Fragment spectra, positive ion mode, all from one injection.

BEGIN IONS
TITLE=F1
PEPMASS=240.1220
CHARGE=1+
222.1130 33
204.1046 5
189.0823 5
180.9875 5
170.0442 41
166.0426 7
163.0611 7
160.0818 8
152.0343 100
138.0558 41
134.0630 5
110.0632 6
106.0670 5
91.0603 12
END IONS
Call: Ion C12H18NO4+, likely [M+H]+ of C12H17NO4; structure open. RT 161 s.
Peaks:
- 106.0670 C7H8N+
- 138.0558 C7H8NO2+
- 152.0343 C7H6NO3+
- 170.0442 C7H8NO4+
- 222.1130 C12H16NO3+

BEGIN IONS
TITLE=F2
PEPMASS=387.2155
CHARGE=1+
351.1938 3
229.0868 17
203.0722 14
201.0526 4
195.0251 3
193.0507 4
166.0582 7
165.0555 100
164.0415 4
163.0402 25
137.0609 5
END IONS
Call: The ion is C23H31O5+. RT 182 s.
Peaks:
- 137.0609 C8H9O2+
- 163.0402 C9H7O3+
- 165.0555 C9H9O3+
- 201.0526 C12H9O3+
- 203.0722 C12H11O3+
- 229.0868 C14H13O3+

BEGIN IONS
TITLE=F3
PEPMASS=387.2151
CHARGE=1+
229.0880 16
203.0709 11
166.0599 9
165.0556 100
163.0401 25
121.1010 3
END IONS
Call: The ion is C23H31O5+. RT 184 s.
Peaks:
- 163.0401 C9H7O3+
- 165.0556 C9H9O3+
- 203.0709 C12H11O3+
- 229.0880 C14H13O3+

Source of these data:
Acquired on: Maxis II HD Bruker q-TOF
Run type: standard
Dataset: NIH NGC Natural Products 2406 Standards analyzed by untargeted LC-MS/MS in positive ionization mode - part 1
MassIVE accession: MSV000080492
